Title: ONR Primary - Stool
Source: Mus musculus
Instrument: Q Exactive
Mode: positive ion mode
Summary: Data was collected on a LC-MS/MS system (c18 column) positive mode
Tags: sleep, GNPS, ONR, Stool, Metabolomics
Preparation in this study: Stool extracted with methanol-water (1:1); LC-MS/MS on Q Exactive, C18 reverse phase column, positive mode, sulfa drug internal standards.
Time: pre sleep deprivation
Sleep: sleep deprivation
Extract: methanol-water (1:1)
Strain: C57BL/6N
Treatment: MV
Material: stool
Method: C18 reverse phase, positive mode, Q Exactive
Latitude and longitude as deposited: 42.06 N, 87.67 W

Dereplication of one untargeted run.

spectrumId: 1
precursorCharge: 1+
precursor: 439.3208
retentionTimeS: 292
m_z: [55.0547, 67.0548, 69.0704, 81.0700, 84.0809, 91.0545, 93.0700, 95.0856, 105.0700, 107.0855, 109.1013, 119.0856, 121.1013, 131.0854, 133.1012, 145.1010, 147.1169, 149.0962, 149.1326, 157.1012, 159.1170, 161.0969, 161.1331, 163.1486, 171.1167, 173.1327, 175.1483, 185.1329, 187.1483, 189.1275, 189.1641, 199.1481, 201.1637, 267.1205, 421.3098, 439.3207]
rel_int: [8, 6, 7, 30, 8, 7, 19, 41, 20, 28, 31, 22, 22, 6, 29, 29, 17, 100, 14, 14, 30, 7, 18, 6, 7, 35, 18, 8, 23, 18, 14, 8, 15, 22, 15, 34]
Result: Level 3: related to the [M+H]+ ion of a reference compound, CC1(C(=O)O)CCC2(C)CCC3(C)C(=C2C1)CC(=O)C1C2(C)CCC(=O)C(C)(C)C2CCC13C, with -CH2O (-30.0106 Da). Ion C29H43O3+, neutral C29H42O3. The formula is firmer than the structure.
Peaks:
- 67.0548 = C5H7+
- 69.0704 = C5H9+
- 81.0700 = C6H9+
- 91.0545 = C7H7+
- 93.0700 = C7H9+
- 95.0856 = C7H11+
- 105.0700 = C8H9+
- 107.0855 = C8H11+
- 109.1013 = C8H13+
- 119.0856 = C9H11+
- 121.1013 = C9H13+
- 131.0854 = C10H11+
- 133.1012 = C10H13+
- 145.1010 = C11H13+
- 147.1169 = C11H15+
- 149.0962 = C10H13O+
- 149.1326 = C11H17+
- 157.1012 = C12H13+
- 159.1170 = C12H15+
- 161.0969 = C11H13O+
- 161.1331 = C12H17+
- 163.1486 = C12H19+
- 171.1167 = C13H15+
- 173.1327 = C13H17+
- 175.1483 = C13H19+
- 185.1329 = C14H17+
- 187.1483 = C14H19+
- 189.1641 = C14H21+
- 199.1481 = C15H19+
- 421.3098 = C29H41O2+ (H2O lost)
- 439.3207 = C29H43O3+ precursor

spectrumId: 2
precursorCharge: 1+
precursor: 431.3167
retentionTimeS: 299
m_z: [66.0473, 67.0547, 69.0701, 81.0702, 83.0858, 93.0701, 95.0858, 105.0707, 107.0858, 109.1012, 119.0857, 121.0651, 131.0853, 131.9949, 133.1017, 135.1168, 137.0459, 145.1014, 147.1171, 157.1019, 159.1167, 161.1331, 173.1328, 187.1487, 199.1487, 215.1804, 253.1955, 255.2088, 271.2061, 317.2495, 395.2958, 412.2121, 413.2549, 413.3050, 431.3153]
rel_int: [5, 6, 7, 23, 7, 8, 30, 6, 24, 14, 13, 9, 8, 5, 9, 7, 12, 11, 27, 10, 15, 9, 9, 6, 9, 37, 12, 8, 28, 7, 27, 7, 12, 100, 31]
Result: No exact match. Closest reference: Muricholic acid, CC(CCC(=O)O)C1CCC2C3C(O)C(O)C4CC(O)CCC4(C)C3CCC12C ([M+H-2H2O]+ 373.2737), shifted by +58.0419 (+C3H6O). Ion formula C27H43O4+. The formula is firmer than the structure.
Peaks:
- 67.0547 = C5H7+
- 81.0702 = C6H9+
- 83.0858 = C6H11+
- 93.0701 = C7H9+
- 95.0858 = C7H11+
- 105.0707 = C8H9+
- 107.0858 = C8H11+
- 109.1012 = C8H13+
- 119.0857 = C9H11+
- 131.0853 = C10H11+
- 133.1017 = C10H13+
- 135.1168 = C10H15+
- 145.1014 = C11H13+
- 147.1171 = C11H15+
- 157.1019 = C12H13+
- 159.1167 = C12H15+
- 161.1331 = C12H17+
- 173.1328 = C13H17+
- 187.1487 = C14H19+
- 199.1487 = C15H19+
- 215.1804 = C16H23+
- 271.2061 = C19H27O+
- 395.2958 = C27H39O2+ (2 H2O lost)
- 413.3050 = C27H41O3+ (H2O lost)
- 431.3153 = C27H43O4+ precursor

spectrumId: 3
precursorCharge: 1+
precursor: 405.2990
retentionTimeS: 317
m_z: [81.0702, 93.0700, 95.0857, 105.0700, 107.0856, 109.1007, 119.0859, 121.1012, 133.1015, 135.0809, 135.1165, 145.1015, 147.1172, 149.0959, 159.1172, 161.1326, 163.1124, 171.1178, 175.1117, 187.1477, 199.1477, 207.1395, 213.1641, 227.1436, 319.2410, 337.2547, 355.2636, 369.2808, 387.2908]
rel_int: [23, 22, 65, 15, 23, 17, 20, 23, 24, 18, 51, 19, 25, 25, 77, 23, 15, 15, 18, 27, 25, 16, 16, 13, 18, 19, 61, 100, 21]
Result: [M+H]+ of C25H40O4; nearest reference COC(=O)CCC(C)C1CCC2C3CC(=O)C4CC(O)CCC4(C)C3CCC12C, or a close isomer. Compound class: Lipids and lipid-like molecules / Steroids and steroid derivatives.
Peaks:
- 81.0702 = C6H9+
- 93.0700 = C7H9+
- 95.0857 = C7H11+
- 105.0700 = C8H9+
- 107.0856 = C8H11+
- 109.1007 = C8H13+
- 119.0859 = C9H11+
- 121.1012 = C9H13+
- 133.1015 = C10H13+
- 135.0809 = C9H11O+
- 135.1165 = C10H15+
- 145.1015 = C11H13+
- 147.1172 = C11H15+
- 159.1172 = C12H15+
- 161.1326 = C12H17+
- 163.1124 = C11H15O+
- 171.1178 = C13H15+
- 175.1117 = C12H15O+
- 187.1477 = C14H19+
- 199.1477 = C15H19+
- 213.1641 = C16H21+
- 355.2636 = C24H35O2+ (CH6O2 lost)
- 369.2808 = C25H37O2+ (2 H2O lost)
- 387.2908 = C25H39O3+ (H2O lost)

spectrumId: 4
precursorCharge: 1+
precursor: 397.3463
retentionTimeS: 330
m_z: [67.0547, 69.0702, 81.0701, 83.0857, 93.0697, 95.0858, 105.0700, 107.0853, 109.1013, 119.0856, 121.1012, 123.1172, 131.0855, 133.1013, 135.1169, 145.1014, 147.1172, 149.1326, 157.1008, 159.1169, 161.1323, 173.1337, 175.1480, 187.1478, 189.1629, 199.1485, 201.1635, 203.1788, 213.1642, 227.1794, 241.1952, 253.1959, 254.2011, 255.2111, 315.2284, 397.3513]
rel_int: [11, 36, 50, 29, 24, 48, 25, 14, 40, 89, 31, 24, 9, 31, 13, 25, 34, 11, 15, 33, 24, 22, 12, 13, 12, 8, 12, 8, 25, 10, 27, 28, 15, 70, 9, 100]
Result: Level 3: C28H44O | [M+H]+ | ergocalciferol or isomer | C=C1CCC(O)CC1=CC=C1CCCC2(C)C1CCC2C(C)C=CC(C)C(C)C. Belongs to Lipids and lipid-like molecules / Steroids and steroid derivatives.
Peaks:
- 67.0547 = C5H7+
- 69.0702 = C5H9+
- 81.0701 = C6H9+
- 83.0857 = C6H11+
- 93.0697 = C7H9+
- 95.0858 = C7H11+
- 105.0700 = C8H9+
- 107.0853 = C8H11+
- 109.1013 = C8H13+
- 119.0856 = C9H11+
- 121.1012 = C9H13+
- 123.1172 = C9H15+
- 131.0855 = C10H11+
- 133.1013 = C10H13+
- 135.1169 = C10H15+
- 145.1014 = C11H13+
- 147.1172 = C11H15+
- 149.1326 = C11H17+
- 157.1008 = C12H13+
- 159.1169 = C12H15+
- 161.1323 = C12H17+
- 175.1480 = C13H19+
- 187.1478 = C14H19+
- 189.1629 = C14H21+
- 199.1485 = C15H19+
- 201.1635 = C15H21+
- 213.1642 = C16H21+
- 253.1959 = C19H25+
- 397.3513 = C28H45O+ precursor

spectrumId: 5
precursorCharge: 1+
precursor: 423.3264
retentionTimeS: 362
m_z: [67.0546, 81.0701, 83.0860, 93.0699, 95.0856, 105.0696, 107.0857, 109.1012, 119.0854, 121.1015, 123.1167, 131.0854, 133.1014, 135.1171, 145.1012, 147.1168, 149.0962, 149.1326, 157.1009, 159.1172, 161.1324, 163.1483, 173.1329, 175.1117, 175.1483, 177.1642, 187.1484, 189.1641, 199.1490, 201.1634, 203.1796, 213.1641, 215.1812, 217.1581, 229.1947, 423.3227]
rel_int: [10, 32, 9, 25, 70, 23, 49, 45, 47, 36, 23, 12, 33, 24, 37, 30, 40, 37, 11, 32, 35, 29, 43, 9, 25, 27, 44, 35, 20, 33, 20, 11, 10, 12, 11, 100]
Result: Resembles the [M+H-H2O]+ spectrum of enoxolone (CC1(C(=O)O)CCC2(C)CCC3(C)C(=CC(=O)C4C5(C)CCC(O)C(C)(C)C5CCC43C)C2C1, m/z 453.3363); the precursor differs by -CH2O. Ion formula C29H43O2+. The link is tentative.
Peaks:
- 67.0546 = C5H7+
- 81.0701 = C6H9+
- 83.0860 = C6H11+
- 93.0699 = C7H9+
- 95.0856 = C7H11+
- 105.0696 = C8H9+
- 107.0857 = C8H11+
- 109.1012 = C8H13+
- 119.0854 = C9H11+
- 121.1015 = C9H13+
- 123.1167 = C9H15+
- 131.0854 = C10H11+
- 133.1014 = C10H13+
- 135.1171 = C10H15+
- 145.1012 = C11H13+
- 147.1168 = C11H15+
- 149.0962 = C10H13O+
- 149.1326 = C11H17+
- 157.1009 = C12H13+
- 159.1172 = C12H15+
- 161.1324 = C12H17+
- 163.1483 = C12H19+
- 173.1329 = C13H17+
- 175.1117 = C12H15O+
- 175.1483 = C13H19+
- 187.1484 = C14H19+
- 189.1641 = C14H21+
- 199.1490 = C15H19+
- 201.1634 = C15H21+
- 217.1581 = C15H21O+
- 423.3227 = C29H43O2+ precursor

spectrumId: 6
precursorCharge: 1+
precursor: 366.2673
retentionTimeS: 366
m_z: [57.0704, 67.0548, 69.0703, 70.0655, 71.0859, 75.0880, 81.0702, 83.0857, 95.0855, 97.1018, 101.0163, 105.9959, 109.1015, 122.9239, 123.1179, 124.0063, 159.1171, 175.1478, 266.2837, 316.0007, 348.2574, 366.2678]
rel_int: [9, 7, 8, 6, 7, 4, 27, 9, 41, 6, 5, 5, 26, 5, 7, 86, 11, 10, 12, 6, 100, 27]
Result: Likely formula C18H39NO4S ([M+H]+, ion C18H40NO4S+). Likely class: Organic sulfonic acids and derivatives. Estimated probability 0.97.
Peaks:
- 57.0704 = C4H9+
- 67.0548 = C5H7+
- 69.0703 = C5H9+
- 70.0655 = C4H8N+
- 71.0859 = C5H11+
- 81.0702 = C6H9+
- 83.0857 = C6H11+
- 95.0855 = C7H11+
- 97.1018 = C7H13+
- 105.9959 = C2H4NO2S+
- 109.1015 = C8H13+
- 123.1179 = C9H15+
- 124.0063 = C2H6NO3S+
- 159.1171 = C12H15+
- 175.1478 = C13H19+
- 266.2837 = C18H36N+ (H4O4S lost)
- 348.2574 = C18H38NO3S+ (H2O lost)
- 366.2678 = C18H40NO4S+ precursor
Ranked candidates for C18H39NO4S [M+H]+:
- 2-amino-3-hydroxy-octadecane-1-sulfonate, CCCCCCCCCCCCCCCC(O)C(N)CS(=O)(=O)O 0.49
- other 0.51

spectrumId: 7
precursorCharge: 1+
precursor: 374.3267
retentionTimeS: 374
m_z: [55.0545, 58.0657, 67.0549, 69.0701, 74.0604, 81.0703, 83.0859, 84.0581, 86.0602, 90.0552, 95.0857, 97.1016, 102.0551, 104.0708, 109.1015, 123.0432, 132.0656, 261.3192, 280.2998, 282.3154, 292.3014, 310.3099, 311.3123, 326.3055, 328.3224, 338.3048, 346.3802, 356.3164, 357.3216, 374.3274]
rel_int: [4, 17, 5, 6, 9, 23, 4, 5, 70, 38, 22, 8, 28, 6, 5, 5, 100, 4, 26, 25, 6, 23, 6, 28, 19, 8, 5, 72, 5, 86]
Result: Likely formula C21H43NO4 ([M+H]+, ion C21H44NO4+). Likely class: Carboxylic acids and derivatives. Estimated probability 0.99.
Peaks:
- 58.0657 = C3H8N+
- 67.0549 = C5H7+
- 69.0701 = C5H9+
- 74.0604 = C3H8NO+
- 81.0703 = C6H9+
- 83.0859 = C6H11+
- 86.0602 = C4H8NO+
- 90.0552 = C3H8NO2+
- 95.0857 = C7H11+
- 97.1016 = C7H13+
- 102.0551 = C4H8NO2+
- 104.0708 = C4H10NO2+
- 109.1015 = C8H13+
- 123.0432 = C7H7O2+
- 132.0656 = C5H10NO3+
- 280.2998 = C19H38N+ (C2H6O4 lost)
- 282.3154 = C19H40N+ (C2H4O4 lost)
- 292.3014 = C20H38N+ (CH6O4 lost)
- 310.3099 = C20H40NO+ (CH2O2 + H2O lost)
- 326.3055 = C20H40NO2+ (CH4O2 lost)
- 328.3224 = C20H42NO2+ (CH2O2 lost)
- 338.3048 = C21H40NO2+ (2 H2O lost)
- 356.3164 = C21H42NO3+ (H2O lost)
- 374.3274 = C21H44NO4+ precursor
Ranked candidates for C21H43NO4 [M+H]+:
- CCCCCCCCCCCCCCCC(O)C(CO)NC(C)C(=O)O (in silico) 0.20
- other 0.80

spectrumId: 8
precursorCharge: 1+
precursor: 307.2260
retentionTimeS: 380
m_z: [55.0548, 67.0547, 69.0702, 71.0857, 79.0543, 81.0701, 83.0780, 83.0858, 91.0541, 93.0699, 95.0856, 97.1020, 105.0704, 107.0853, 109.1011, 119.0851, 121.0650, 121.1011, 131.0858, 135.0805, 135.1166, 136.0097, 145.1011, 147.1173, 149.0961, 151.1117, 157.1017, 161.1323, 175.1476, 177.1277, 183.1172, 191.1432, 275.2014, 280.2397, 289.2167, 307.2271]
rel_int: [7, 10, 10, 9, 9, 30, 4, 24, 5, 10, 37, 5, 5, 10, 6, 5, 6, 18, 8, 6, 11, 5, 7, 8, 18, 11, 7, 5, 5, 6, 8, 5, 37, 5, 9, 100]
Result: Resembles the [M+H]+ spectrum of FA 20:4 (m/z 305.2475); the precursor differs by +O -CH2. Likely C19H30O3, observed as [M+H]+. The scaffold is a hypothesis.
Peaks:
- 55.0548 = C4H7+
- 67.0547 = C5H7+
- 69.0702 = C5H9+
- 71.0857 = C5H11+
- 79.0543 = C6H7+
- 81.0701 = C6H9+
- 83.0858 = C6H11+
- 91.0541 = C7H7+
- 93.0699 = C7H9+
- 95.0856 = C7H11+
- 97.1020 = C7H13+
- 105.0704 = C8H9+
- 107.0853 = C8H11+
- 109.1011 = C8H13+
- 119.0851 = C9H11+
- 121.0650 = C8H9O+
- 121.1011 = C9H13+
- 131.0858 = C10H11+
- 135.0805 = C9H11O+
- 135.1166 = C10H15+
- 145.1011 = C11H13+
- 147.1173 = C11H15+
- 149.0961 = C10H13O+
- 151.1117 = C10H15O+
- 157.1017 = C12H13+
- 161.1323 = C12H17+
- 175.1476 = C13H19+
- 177.1277 = C12H17O+
- 289.2167 = C19H29O2+ (H2O lost)
- 307.2271 = C19H31O3+ precursor

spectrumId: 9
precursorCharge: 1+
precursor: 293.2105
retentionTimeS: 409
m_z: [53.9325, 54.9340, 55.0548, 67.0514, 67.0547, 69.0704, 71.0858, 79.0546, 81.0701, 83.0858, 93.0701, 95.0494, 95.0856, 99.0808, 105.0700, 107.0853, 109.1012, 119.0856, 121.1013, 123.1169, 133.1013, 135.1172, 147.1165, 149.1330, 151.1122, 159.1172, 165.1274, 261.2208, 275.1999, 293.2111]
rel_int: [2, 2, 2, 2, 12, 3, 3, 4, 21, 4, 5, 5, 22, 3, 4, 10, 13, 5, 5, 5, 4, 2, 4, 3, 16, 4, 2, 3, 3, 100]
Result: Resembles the [M+H]+ spectrum of FA 18:3;O (m/z 295.2268); the precursor differs by -H2. That gives C18H28O3 ([M+H]+). The formula is firmer than the structure.
Peaks:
- 55.0548 = C4H7+
- 67.0547 = C5H7+
- 69.0704 = C5H9+
- 71.0858 = C5H11+
- 79.0546 = C6H7+
- 81.0701 = C6H9+
- 83.0858 = C6H11+
- 93.0701 = C7H9+
- 95.0494 = C6H7O+
- 95.0856 = C7H11+
- 99.0808 = C6H11O+
- 105.0700 = C8H9+
- 107.0853 = C8H11+
- 109.1012 = C8H13+
- 119.0856 = C9H11+
- 121.1013 = C9H13+
- 123.1169 = C9H15+
- 133.1013 = C10H13+
- 135.1172 = C10H15+
- 147.1165 = C11H15+
- 149.1330 = C11H17+
- 151.1122 = C10H15O+
- 159.1172 = C12H15+
- 165.1274 = C11H17O+
- 275.1999 = C18H27O2+ (H2O lost)
- 293.2111 = C18H29O3+ precursor

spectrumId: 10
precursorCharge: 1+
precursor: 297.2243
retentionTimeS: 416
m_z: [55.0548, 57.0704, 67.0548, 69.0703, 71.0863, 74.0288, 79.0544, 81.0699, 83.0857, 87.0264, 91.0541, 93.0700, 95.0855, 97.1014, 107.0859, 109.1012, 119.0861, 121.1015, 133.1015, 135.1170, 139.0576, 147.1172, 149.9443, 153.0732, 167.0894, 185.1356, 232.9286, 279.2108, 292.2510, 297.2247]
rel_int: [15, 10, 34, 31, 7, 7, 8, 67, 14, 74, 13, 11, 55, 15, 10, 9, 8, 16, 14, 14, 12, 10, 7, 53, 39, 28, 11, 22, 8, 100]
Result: Level 4: C18H32OS | [M+H]+.
Peaks:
- 55.0548 = C4H7+
- 57.0704 = C4H9+
- 67.0548 = C5H7+
- 69.0703 = C5H9+
- 71.0863 = C5H11+
- 79.0544 = C6H7+
- 81.0699 = C6H9+
- 83.0857 = C6H11+
- 87.0264 = C4H7S+
- 91.0541 = C7H7+
- 93.0700 = C7H9+
- 95.0855 = C7H11+
- 97.1014 = C7H13+
- 107.0859 = C8H11+
- 109.1012 = C8H13+
- 119.0861 = C9H11+
- 121.1015 = C9H13+
- 133.1015 = C10H13+
- 135.1170 = C10H15+
- 139.0576 = C8H11S+
- 147.1172 = C11H15+
- 153.0732 = C9H13S+
- 167.0894 = C10H15S+
- 185.1356 = C11H21S+
- 297.2247 = C18H33OS+ precursor

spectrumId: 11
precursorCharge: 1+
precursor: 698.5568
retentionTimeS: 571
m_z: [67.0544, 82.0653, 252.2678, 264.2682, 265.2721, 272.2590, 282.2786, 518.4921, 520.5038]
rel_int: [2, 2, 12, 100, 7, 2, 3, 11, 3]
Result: hexosylceramide; HexCer 18:1;O2/16:1; C40H75NO8; [M+H]+.
Peaks:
- 252.2678 = C17H34N+
- 264.2682 = C18H34N+
- 518.4921 = C34H64NO2+

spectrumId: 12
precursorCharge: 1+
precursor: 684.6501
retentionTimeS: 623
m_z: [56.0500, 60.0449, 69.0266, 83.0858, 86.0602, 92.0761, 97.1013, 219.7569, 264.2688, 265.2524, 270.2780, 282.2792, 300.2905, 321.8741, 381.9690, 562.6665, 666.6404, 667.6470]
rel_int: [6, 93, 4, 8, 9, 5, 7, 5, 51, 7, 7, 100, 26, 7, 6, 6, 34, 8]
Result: Likely formula C42H85NO5 ([M+H]+, ion C42H86NO5+). Likely class: Sphingolipids. Estimated probability 0.98.
Peaks:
- 56.0500 = C3H6N+
- 60.0449 = C2H6NO+
- 83.0858 = C6H11+
- 86.0602 = C4H8NO+
- 97.1013 = C7H13+
- 264.2688 = C18H34N+
- 265.2524 = C18H33O+
- 270.2780 = C17H36NO+
- 282.2792 = C18H36NO+
- 300.2905 = C18H38NO2+
- 666.6404 = C42H84NO4+ (H2O lost)
